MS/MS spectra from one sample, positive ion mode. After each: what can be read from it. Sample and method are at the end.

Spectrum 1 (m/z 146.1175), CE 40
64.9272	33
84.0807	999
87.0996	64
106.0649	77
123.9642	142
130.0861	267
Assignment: Ion formula C7H16NO2+; adduct and structure open. Observed at 3.4 min.
Assigned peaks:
  84.0807: C5H10N+ (C2H6O2 lost)
  130.0861: C6H12NO2+ (CH4 lost)

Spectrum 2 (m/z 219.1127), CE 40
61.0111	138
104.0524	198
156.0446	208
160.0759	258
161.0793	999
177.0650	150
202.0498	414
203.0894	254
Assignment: Not annotated. Observed at 3.4 min.

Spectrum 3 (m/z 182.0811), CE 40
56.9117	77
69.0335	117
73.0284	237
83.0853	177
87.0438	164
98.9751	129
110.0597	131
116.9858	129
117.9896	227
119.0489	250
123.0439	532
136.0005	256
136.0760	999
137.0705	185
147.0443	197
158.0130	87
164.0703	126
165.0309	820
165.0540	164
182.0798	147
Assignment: Ion C9H12NO3+, likely [M+H]+ of C9H11NO3; structure open. Observed at 3.4 min.
Assigned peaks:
  69.0335: C4H5O+
  73.0284: C3H5O2+
  83.0853: C6H11+ (C3HNO3 lost)
  87.0438: C4H7O2+ (C5H5NO lost)
  110.0597: C6H8NO+ (C3H4O2 lost)
  119.0489: C8H7O+ (CH5NO2 lost)
  123.0439: C7H7O2+ (C2H5NO lost)
  136.0760: C8H10NO+ (CH2O2 lost)
  147.0443: C9H7O2+ (H2O + NH3 lost)
  164.0703: C9H10NO2+ (H2O lost)
  165.0540: C9H9O3+ (NH3 lost)
  182.0798: C9H12NO3+ (precursor)
Ranked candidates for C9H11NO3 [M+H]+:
  Tyrosine, NC(Cc1ccc(O)cc1)C(=O)O, p=0.29
  o-Tyrosine, NC(Cc1ccccc1O)C(=O)O, p=0.07
  2-[(2-hydroxyphenyl)methylamino]acetic acid, O=C(O)CNCc1ccccc1O, p=0.05
  other, p=0.59

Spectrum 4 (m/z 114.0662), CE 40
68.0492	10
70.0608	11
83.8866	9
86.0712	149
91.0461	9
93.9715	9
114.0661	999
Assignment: Ion C4H8N3O+, likely [M+H]+ of C4H7N3O; structure open. Observed at 3.6 min.
Assigned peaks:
  86.0712: C3H8N3+ (CO lost)
  114.0661: C4H8N3O+ (precursor)
Ranked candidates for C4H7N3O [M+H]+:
  Creatinine, CN1CC(=O)NC1=N, p=0.16
  other, p=0.84

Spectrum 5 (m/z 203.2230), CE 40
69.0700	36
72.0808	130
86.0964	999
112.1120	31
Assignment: Ion C10H27N4+, likely [M+H]+ of C10H26N4; structure open. Likely class: Organonitrogen compounds. Observed at 3.6 min.
Assigned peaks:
  72.0808: C4H10N+
  86.0964: C5H12N+
Ranked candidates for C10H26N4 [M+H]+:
  Spermine, NCCCNCCCCNCCCN, p=0.17
  other, p=0.83

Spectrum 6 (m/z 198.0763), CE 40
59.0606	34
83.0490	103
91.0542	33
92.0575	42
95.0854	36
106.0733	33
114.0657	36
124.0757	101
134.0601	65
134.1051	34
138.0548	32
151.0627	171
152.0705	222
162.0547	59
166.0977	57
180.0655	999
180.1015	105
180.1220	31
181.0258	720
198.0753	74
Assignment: Ion formula C9H12NO4+; adduct and structure open. Observed at 3.7 min.
Assigned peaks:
  83.0490: C5H7O+
  124.0757: C7H10NO+ (C2H2O3 lost)
  134.0601: C8H8NO+ (CH2O2 + H2O lost)
  151.0627: C8H9NO2+•
  152.0705: C8H10NO2+ (CH2O2 lost)
  162.0547: C9H8NO2+ (2 H2O lost)
  180.0655: C9H10NO3+ (H2O lost)
  198.0753: C9H12NO4+ (precursor)

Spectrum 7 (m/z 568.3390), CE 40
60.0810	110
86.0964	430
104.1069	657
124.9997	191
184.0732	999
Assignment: Lipid: LPC 22:6 (C30H50NO7P, [M+H]+). Observed at 3.7 min.
Assigned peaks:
  60.0810: C3H10N+
  86.0964: C5H12N+
  104.1069: C5H14NO+
  124.9997: C2H6O4P+
  184.0732: C5H15NO4P+

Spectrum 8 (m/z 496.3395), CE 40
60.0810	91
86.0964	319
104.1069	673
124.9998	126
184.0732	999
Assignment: Lipid: LPC 16:0 (C24H50NO7P, [M+H]+). Observed at 3.8 min.
Assigned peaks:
  60.0810: C3H10N+
  86.0964: C5H12N+
  104.1069: C5H14NO+
  124.9998: C2H6O4P+
  184.0732: C5H15NO4P+

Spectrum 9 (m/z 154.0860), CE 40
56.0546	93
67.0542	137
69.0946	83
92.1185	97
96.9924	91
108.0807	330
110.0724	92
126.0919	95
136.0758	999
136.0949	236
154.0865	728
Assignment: Ion C8H12NO2+, likely [M+H]+ of C8H11NO2; structure open. Observed at 3.8 min.
Assigned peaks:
  67.0542: C5H7+ (C3H5NO2 lost)
  108.0807: C7H10N+ (CH2O2 lost)
  126.0919: C7H12NO+ (CO lost)
  136.0758: C8H10NO+ (H2O lost)
  154.0865: C8H12NO2+ (precursor)
Ranked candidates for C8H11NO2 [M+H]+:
  4-Deoxypyridoxine, Cc1ncc(CO)c(C)c1O, p=0.44
  other, p=0.56

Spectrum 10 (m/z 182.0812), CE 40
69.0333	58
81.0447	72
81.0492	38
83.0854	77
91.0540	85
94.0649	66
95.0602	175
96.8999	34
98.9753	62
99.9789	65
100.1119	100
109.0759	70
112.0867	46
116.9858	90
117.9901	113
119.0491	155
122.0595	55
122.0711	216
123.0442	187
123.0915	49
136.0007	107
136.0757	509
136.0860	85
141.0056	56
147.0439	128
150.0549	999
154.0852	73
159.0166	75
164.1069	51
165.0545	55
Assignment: Ion formula C9H12NO3+; adduct and structure open. Observed at 4.1 min.
Assigned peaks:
  69.0333: C4H5O+
  83.0854: C6H11+ (C3HNO3 lost)
  91.0540: C7H7+ (C2H5NO3 lost)
  94.0649: C6H8N+ (C3H4O3 lost)
  119.0491: C8H7O+ (CH5NO2 lost)
  122.0595: C7H8NO+ (C2H4O2 lost)
  123.0442: C7H7O2+ (C2H5NO lost)
  136.0757: C8H10NO+ (CH2O2 lost)
  147.0439: C9H7O2+ (H2O + NH3 lost)
  150.0549: C8H8NO2+ (CH4O lost)
  154.0852: C8H12NO2+ (CO lost)
  165.0545: C9H9O3+ (NH3 lost)

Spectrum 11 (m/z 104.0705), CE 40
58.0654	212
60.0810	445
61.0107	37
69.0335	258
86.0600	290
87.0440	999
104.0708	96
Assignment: Ion C4H10NO2+, likely [M+H]+ of C4H9NO2; structure open. Observed at 4.2 min.
Assigned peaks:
  58.0654: C3H8N+ (CH2O2 lost)
  60.0810: C3H10N+ (CO2 lost)
  69.0335: C4H5O+ (H2O + NH3 lost)
  86.0600: C4H8NO+ (H2O lost)
  87.0440: C4H7O2+ (NH3 lost)
  104.0708: C4H10NO2+ (precursor)
Ranked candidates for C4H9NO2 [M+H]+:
  gamma-Aminobutyric acid, NCCCC(=O)O, p=0.29
  3-Aminobutanoic acid, CC(N)CC(=O)O, p=0.04
  other, p=0.67

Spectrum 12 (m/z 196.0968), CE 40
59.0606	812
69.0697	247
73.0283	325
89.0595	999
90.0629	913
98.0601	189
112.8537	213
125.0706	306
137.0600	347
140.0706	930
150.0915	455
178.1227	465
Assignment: Ion formula C10H14NO3+; adduct and structure open. Observed at 4.2 min.
Assigned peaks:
  69.0697: C5H9+
  73.0283: C3H5O2+
  89.0595: C4H9O2+
  98.0601: C5H8NO+ (C5H6O2 lost)
  137.0600: C8H9O2+ (C2H5NO lost)
  140.0706: C7H10NO2+ (C3H4O lost)
  150.0915: C9H12NO+ (CH2O2 lost)

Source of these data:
Species named by the depositors: Homo sapiens
Instrument: Thermo Q Exactive Plus Orbitrap
This injection: material: Brain; chromatography: HILIC; Water''s Xbridge amide (100 x 3mm, 3.5 um)
Dataset: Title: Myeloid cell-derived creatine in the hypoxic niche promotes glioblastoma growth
